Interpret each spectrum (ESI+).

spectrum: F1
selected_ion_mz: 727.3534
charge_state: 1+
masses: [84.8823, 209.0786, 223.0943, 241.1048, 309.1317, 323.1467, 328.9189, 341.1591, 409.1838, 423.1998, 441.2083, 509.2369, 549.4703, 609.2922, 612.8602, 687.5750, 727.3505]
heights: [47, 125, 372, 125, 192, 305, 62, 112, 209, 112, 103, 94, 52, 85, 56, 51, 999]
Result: Ion C34H56NaO15+, likely [M+Na]+ of C34H56O15; structure open. Confidence 0.94. RT = 5.1 min.
Peaks:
727.3505 precursor
609.2922 C31H45O12+ loss of C3H11NaO3
441.2083 C20H34NaO9+
409.1838 C19H30NaO8+
341.1591 C17H25O7+
323.1467 C15H24NaO6+
309.1317 C14H22NaO6+
241.1048 C10H18NaO5+
223.0943 C10H16NaO4+
209.0786 C9H14NaO4+

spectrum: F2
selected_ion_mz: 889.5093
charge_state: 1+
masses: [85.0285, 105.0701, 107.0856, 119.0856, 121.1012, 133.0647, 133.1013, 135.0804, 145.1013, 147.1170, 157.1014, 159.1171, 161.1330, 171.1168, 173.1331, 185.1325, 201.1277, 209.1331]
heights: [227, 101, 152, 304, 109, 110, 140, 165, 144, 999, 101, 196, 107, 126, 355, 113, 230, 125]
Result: Ion C52H73O12+, likely [M+H]+ of C52H72O12; structure open. Confidence 0.97. RT = 5.2 min.
Structure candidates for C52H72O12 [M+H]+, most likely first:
astaxanthin dirhamnoside, CC(C=CC=C(C)C=CC1=C(C)C(=O)C(OC2OC(C)C(O)C(O)C2O)CC1(C)C)=CC=CC=C(C)C=CC=C(C)C=CC1=C(C)C(=O)C(OC2OC(C)C(O)C(O)C2O)CC1(C)C: 0.28
something else: 0.72
Peaks:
209.1331 C16H17+
201.1277 C14H17O+
185.1325 C14H17+
173.1331 C13H17+
171.1168 C13H15+
161.1330 C12H17+
159.1171 C12H15+
157.1014 C12H13+
147.1170 C11H15+
145.1013 C11H13+
135.0804 C9H11O+
133.1013 C10H13+
133.0647 C9H9O+
121.1012 C9H13+
119.0856 C9H11+
107.0856 C8H11+
105.0701 C8H9+
85.0285 C4H5O2+

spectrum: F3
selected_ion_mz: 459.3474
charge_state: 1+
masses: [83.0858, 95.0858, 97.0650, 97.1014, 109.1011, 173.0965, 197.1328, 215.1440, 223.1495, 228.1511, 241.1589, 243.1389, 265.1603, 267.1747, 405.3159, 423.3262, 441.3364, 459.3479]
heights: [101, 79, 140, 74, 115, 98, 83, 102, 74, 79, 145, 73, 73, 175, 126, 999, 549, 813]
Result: Composition C29H47O4+; not identified further. Class: Steroids and steroid derivatives. Confidence 0.99. RT = 5.2 min.
Peaks:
459.3479 precursor
441.3364 C29H45O3+ loss of H2O
423.3262 C29H43O2+ loss of 2 H2O
405.3159 C29H41O+ loss of 3 H2O
243.1389 C16H19O2+
241.1589 C17H21O+
215.1440 C15H19O+
197.1328 C15H17+
173.0965 C12H13O+
109.1011 C8H13+
97.1014 C7H13+
97.0650 C6H9O+
95.0858 C7H11+
83.0858 C6H11+

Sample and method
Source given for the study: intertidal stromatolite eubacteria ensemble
Acquired on: Q Exactive
Preparation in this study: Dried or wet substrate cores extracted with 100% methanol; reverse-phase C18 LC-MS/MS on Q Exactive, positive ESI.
Material: stromatolite substrate core
Extract: methanol (100%)
Method: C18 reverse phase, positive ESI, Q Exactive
Core depth: top
Title: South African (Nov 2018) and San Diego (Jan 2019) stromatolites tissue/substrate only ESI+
